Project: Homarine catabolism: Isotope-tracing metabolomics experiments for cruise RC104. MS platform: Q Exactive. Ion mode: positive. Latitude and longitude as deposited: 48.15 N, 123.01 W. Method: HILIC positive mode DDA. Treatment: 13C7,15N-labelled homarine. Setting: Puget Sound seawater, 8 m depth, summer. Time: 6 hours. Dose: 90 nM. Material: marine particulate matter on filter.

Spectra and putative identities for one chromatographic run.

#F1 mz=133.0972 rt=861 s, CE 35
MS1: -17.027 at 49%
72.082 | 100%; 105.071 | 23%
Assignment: Likely formula C5H12N2O2 ([M+H]+, ion C5H13N2O2+). Estimated probability 0.90.
Annotated peaks: 72.082 C4H10N+ loss of CH3NO2

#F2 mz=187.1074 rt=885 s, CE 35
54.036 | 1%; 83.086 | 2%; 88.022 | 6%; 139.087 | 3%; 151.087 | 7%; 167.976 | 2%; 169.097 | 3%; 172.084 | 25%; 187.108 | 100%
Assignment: Ion formula probably C8H15N2O3+. Estimated probability 0.83.
Chance of each structure for C8H14N2O3 [M+H]+: COC1=C(N)CC(O)(CO)CC1=N: 0.29; CN=C1CC(O)(CO)CC(N)=C1O (in silico): 0.05; other: 0.66
Annotated peaks: 83.086 C6H11+; 139.087 C7H11N2O+ loss of CH4O2; 151.087 C8H11N2O+ loss of 2 H2O; 169.097 C8H13N2O2+ loss of H2O; 187.108 precursor

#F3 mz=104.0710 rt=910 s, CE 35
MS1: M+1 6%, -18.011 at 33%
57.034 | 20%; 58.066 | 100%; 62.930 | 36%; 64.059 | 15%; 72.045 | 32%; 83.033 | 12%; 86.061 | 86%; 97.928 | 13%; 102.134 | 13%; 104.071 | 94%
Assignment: Likely formula C4H9NO2 ([M+H]+, ion C4H10NO2+). Class: Carboxylic acids and derivatives. Estimated probability 0.96.
Chance of each structure for C4H9NO2 [M+H]+: 3-aminoisobutanoic acid, CC(CN)C(=O)O: 0.45; other: 0.55
Annotated peaks: 57.034 C3H5O+ loss of CH5NO; 58.066 C3H8N+ loss of CH2O2; 72.045 C3H6NO+ loss of CH4O; 86.061 C4H8NO+ loss of H2O; 104.071 precursor

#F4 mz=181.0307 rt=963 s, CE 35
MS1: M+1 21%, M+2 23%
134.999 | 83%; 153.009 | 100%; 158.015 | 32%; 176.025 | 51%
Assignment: No confident match or formula.

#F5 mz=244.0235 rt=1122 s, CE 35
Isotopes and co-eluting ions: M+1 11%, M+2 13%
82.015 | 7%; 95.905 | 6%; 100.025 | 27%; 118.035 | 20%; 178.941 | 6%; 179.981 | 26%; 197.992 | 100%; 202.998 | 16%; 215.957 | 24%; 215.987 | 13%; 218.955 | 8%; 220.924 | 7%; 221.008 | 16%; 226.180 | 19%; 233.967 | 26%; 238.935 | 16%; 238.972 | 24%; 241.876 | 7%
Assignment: Unassigned.

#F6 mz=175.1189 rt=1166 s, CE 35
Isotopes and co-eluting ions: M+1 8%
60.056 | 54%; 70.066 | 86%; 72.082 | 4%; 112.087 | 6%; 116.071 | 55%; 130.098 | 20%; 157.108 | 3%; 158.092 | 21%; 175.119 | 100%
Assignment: C6H14N4O2, seen as [M+H]+. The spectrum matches Arginine, N=C(N)NCCCC(N)C(=O)O (MSI level 2).
Annotated peaks: 70.066 C4H8N+; 72.082 C4H10N+; 112.087 C5H10N3+ loss of CH5NO2; 116.071 C5H10NO2+ (piece *CCCC(N)C(=O)O); 130.098 C5H12N3O+ loss of CH3NO; 157.108 C6H13N4O+ loss of H2O; 158.092 C6H12N3O2+ loss of NH3; 175.119 precursor

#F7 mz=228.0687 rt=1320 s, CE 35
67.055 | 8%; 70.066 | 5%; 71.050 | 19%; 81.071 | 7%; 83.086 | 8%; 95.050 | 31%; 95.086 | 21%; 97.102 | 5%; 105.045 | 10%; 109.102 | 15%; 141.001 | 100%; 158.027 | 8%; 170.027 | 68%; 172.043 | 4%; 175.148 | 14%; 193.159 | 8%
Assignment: Likely formula C10H13NO3S ([M+H]+, ion C10H14NO3S+). Class: Benzene and substituted derivatives. Estimated probability 0.93.
Chance of each structure for C10H13NO3S [M+H]+: N-(3-oxobutyl)benzenesulfonamide, CC(=O)CCNS(=O)(=O)c1ccccc1: 0.16; other: 0.84
Annotated peaks: 67.055 C5H7+; 70.066 C4H8N+; 71.050 C4H7O+; 81.071 C6H9+; 83.086 C6H11+; 95.050 C6H7O+; 95.086 C7H11+; 97.102 C7H13+; 109.102 C8H13+; 141.001 C6H5O2S+ loss of C4H9NO; 158.027 C6H8NO2S+ loss of C4H6O; 170.027 C7H8NO2S+ loss of C3H6O; 172.043 C7H10NO2S+ loss of C3H4O

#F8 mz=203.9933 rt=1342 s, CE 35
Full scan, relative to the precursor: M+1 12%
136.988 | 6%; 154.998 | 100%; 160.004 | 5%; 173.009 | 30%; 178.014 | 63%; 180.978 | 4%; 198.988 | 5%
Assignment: Unknown.

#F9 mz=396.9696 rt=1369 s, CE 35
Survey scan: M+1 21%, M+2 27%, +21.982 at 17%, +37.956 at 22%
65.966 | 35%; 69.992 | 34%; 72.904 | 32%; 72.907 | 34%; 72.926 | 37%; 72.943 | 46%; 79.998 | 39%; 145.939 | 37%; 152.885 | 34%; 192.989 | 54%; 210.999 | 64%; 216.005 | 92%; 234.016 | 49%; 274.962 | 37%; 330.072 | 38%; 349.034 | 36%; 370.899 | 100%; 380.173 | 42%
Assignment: Unassigned.

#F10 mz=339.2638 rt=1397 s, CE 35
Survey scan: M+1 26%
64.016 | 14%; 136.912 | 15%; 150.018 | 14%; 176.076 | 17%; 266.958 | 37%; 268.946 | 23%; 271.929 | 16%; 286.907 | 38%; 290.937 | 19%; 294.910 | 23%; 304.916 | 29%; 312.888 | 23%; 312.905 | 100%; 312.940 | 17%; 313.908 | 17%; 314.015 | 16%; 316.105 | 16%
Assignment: Unknown.

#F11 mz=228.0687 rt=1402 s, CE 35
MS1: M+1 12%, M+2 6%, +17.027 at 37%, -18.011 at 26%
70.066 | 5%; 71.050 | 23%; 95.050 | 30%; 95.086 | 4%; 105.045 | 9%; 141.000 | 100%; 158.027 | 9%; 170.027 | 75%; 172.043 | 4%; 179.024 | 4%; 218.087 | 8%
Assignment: Likely formula C10H13NO3S ([M+H]+, ion C10H14NO3S+). Class: Benzene and substituted derivatives. Estimated probability 0.97.
Chance of each structure for C10H13NO3S [M+H]+: N-(3-oxobutyl)benzenesulfonamide, CC(=O)CCNS(=O)(=O)c1ccccc1: 0.17; other: 0.83
Annotated peaks: 70.066 C4H8N+; 71.050 C4H7O+; 95.050 C6H7O+; 95.086 C7H11+; 141.000 C6H5O2S+ loss of C4H9NO; 158.027 C6H8NO2S+ loss of C4H6O; 170.027 C7H8NO2S+ loss of C3H6O; 172.043 C7H10NO2S+ loss of C3H4O

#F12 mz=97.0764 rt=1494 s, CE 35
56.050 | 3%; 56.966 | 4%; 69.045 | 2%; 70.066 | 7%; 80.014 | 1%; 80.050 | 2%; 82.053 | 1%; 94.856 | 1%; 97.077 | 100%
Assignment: Ion formula C5H9N2+; adduct and structure open. Estimated probability 1.00.
Annotated peaks: 56.050 C3H6N+ loss of C2H3N; 69.045 C3H5N2+ loss of C2H4; 70.066 C4H8N+ loss of HCN; 80.050 C5H6N+ loss of NH3; 97.077 precursor
